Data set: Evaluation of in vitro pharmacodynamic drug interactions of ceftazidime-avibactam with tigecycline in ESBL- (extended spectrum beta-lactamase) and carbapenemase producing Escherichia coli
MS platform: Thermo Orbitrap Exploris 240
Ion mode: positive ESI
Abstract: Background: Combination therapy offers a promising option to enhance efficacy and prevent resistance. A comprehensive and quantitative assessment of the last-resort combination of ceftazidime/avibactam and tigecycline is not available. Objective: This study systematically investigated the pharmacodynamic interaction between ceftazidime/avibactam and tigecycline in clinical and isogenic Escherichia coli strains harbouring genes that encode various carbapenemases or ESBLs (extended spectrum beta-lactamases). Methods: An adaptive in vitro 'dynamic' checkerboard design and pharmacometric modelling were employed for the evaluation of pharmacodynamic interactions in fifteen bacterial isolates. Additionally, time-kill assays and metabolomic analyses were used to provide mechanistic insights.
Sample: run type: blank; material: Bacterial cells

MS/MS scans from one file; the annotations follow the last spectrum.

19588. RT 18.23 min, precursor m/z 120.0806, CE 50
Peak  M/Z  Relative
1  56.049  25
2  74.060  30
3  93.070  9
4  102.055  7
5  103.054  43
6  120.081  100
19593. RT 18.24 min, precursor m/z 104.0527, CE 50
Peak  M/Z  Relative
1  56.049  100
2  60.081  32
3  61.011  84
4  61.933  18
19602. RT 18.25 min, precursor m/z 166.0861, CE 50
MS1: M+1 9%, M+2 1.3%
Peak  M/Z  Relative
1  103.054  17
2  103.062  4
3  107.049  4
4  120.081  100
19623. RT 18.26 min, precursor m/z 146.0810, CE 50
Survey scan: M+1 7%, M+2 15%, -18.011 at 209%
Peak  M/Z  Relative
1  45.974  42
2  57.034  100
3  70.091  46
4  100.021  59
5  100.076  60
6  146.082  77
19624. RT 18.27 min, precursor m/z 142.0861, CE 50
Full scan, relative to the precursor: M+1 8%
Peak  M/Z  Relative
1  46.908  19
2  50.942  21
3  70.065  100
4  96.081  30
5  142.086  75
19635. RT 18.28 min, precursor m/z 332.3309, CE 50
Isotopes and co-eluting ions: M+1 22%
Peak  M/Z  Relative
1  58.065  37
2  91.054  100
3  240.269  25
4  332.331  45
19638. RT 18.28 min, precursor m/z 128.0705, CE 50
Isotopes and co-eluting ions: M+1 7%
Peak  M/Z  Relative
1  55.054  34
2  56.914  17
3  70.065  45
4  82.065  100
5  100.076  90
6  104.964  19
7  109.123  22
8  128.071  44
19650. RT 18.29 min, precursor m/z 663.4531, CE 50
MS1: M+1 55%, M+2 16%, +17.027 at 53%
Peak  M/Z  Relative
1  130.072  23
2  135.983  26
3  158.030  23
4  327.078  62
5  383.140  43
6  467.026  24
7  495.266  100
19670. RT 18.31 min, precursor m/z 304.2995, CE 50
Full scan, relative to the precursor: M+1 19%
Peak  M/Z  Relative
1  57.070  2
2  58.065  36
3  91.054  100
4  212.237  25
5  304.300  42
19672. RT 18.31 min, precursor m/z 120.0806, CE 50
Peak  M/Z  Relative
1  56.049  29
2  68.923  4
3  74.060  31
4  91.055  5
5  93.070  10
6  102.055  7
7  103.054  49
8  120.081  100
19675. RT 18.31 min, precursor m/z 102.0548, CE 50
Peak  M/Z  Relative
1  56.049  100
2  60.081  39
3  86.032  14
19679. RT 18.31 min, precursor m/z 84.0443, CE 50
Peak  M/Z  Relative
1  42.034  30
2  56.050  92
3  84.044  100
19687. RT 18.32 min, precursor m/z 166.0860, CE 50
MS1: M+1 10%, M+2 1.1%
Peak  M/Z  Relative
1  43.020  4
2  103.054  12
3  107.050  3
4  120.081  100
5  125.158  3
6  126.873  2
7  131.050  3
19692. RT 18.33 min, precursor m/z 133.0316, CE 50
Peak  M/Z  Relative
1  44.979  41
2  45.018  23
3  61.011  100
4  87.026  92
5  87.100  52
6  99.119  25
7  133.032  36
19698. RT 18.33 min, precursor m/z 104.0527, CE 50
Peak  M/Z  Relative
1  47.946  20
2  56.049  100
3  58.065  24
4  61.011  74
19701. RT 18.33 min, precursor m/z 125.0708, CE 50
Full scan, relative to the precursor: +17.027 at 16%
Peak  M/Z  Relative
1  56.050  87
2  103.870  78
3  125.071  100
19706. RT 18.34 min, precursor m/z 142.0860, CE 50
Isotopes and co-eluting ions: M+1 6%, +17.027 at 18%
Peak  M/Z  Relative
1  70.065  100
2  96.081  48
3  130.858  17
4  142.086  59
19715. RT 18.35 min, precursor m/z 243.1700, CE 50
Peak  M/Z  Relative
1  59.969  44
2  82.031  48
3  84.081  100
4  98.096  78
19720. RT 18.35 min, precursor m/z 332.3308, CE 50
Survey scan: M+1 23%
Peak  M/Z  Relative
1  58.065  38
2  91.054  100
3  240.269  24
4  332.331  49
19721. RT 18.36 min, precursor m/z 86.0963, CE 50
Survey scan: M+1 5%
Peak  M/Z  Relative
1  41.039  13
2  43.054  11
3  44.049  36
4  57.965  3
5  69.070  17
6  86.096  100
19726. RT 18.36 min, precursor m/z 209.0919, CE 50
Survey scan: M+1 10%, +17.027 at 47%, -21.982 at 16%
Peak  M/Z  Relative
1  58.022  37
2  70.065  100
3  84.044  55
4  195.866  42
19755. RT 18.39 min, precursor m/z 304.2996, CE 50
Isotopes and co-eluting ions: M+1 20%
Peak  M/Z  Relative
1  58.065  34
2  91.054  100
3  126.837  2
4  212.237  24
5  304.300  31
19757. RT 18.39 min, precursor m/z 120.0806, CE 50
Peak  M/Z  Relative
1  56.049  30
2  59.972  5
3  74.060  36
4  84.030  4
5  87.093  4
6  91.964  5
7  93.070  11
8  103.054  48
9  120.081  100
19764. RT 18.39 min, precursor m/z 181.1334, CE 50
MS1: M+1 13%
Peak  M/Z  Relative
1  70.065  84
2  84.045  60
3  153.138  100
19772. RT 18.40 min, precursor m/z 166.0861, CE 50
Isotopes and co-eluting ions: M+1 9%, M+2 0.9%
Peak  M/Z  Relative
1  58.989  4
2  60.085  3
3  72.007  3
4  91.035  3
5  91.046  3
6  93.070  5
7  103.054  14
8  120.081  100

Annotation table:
19588 (120.0806): Composition C8H10N+; not identified further. May be an in-source fragment.
19593 (104.0527): Likely formula C4H9NS ([M+H]+, ion C4H10NS+).
Structure candidates for C4H9NS [M+H]+, most likely first: CSCCC=N (in silico), p=17%; 1-(methylsulfanylmethyl)aziridine, CSCN1CC1, p=10%; N-(methylsulfanylmethyl)ethenamine, C=CNCSC, p=5%; not listed, p=68%
19602 (166.0861): Peaks explained: 120.081 C8H10N+, 103.054 C8H7+. C9H11NO2, seen as [M+H]+; assigned to Phenylalanine, NC(Cc1ccccc1)C(=O)O. Likely class: Carboxylic acids and derivatives.
Structure candidates for C9H11NO2 [M+H]+, most likely first: Phenylalanine, NC(Cc1ccccc1)C(=O)O, p=94%; not listed, p=6%
19623 (146.0810): Fragments: 100.076 C5H10NO+, 57.034 C3H5O+. Composition C6H12NO3+; not identified further.
19624 (142.0861): Composition C7H12NO2+; not identified further.
19635 (332.3309): Benzyl-dimethyl-tetradecylammonium, CCCCCCCCCCCCCC[N+](C)(C)Cc1ccccc1 or a close isomer (C23H42N, [M]+).
Structure candidates for C23H42N [M]+, most likely first: Benzyl-dimethyl-tetradecylammonium, CCCCCCCCCCCCCC[N+](C)(C)Cc1ccccc1, p=97%; not listed, p=3%
19638 (128.0705): Peaks explained: 100.076 C5H10NO+, 82.065 C5H8N+, 70.065 C4H8N+. Composition C6H10NO2+; not identified further.
Structure candidates for C6H9NO2 [M+H]+, most likely first: 5,6,7,7a-tetrahydro-3H-pyrrolo[1,2-c][1,3]oxazol-1-one, O=C1OCN2CCCC12, p=21%; not listed, p=79%
19650 (663.4531): Fragment formulas: 495.266 C30H40O4P+, 383.140 C22H24O4P+, 327.078 C18H16O4P+. Composition C42H64O4P+; not identified further.
19670 (304.2995): Fragments: 91.054 C7H7+, 58.065 C3H8N+. Benzododecinium, CCCCCCCCCCCC[N+](C)(C)Cc1ccccc1 or a close isomer (C21H38N, [M]+).
Structure candidates for C21H38N [M]+, most likely first: Benzododecinium, CCCCCCCCCCCC[N+](C)(C)Cc1ccccc1, p=97%; not listed, p=3%
19672 (120.0806): Peaks explained: 103.054 C8H7+, 93.070 C7H9+, 91.055 C7H7+, 56.049 C3H6N+. Composition C8H10N+; not identified further. May be an in-source fragment.
19675 (102.0548): Composition C4H8NO2+; not identified further.
19679 (84.0443): Composition C4H6NO+; not identified further.
19687 (166.0860): Assigned ions: 120.081 C8H10N+, 103.054 C8H7+. C9H11NO2, seen as [M+H]+; assigned to Phenylalanine, NC(Cc1ccccc1)C(=O)O. Likely class: Carboxylic acids and derivatives.
Structure candidates for C9H11NO2 [M+H]+, most likely first: Phenylalanine, NC(Cc1ccccc1)C(=O)O, p=94%; not listed, p=6%
19692 (133.0316): Composition C5H9O2S+; not identified further.
Structure candidates for C5H8O2S [M+H]+, most likely first: 3-methylsulfanyloxolan-2-one, CSC1CCOC1=O, p=18%; not listed, p=82%
19698 (104.0527): Likely formula C4H9NS ([M+H]+, ion C4H10NS+).
Structure candidates for C4H9NS [M+H]+, most likely first: CSCCC=N (in silico), p=17%; 1-(methylsulfanylmethyl)aziridine, CSCN1CC1, p=10%; N-(methylsulfanylmethyl)ethenamine, C=CNCSC, p=5%; not listed, p=68%
19701 (125.0708): Composition C6H9N2O+; not identified further. This ion alone may not settle the call.
19706 (142.0860): Composition C7H12NO2+; not identified further.
19715 (243.1700): Fragments: 98.096 C6H12N+, 84.081 C5H10N+. Composition C12H23N2O3+; not identified further.
19720 (332.3308): Assigned ions: 91.054 C7H7+, 58.065 C3H8N+. Benzyl-dimethyl-tetradecylammonium, CCCCCCCCCCCCCC[N+](C)(C)Cc1ccccc1 or a close isomer (C23H42N, [M]+).
Structure candidates for C23H42N [M]+, most likely first: Benzyl-dimethyl-tetradecylammonium, CCCCCCCCCCCCCC[N+](C)(C)Cc1ccccc1, p=97%; not listed, p=3%
19721 (86.0963): Composition C5H12N+; not identified further.
19726 (209.0919): Composition C10H13N2O3+; not identified further.
19755 (304.2996): Composition C21H38N+; not identified further.
19757 (120.0806): Composition C8H10N+; not identified further. May be an in-source fragment.
19764 (181.1334): Composition C10H17N2O+; not identified further.
19772 (166.0861): Main product ions: 120.081 C8H10N+, 103.054 C8H7+. C9H11NO2, seen as [M+H]+; assigned to Phenylalanine, NC(Cc1ccccc1)C(=O)O.
Structure candidates for C9H11NO2 [M+H]+, most likely first: Phenylalanine, NC(Cc1ccccc1)C(=O)O, p=93%; not listed, p=7%
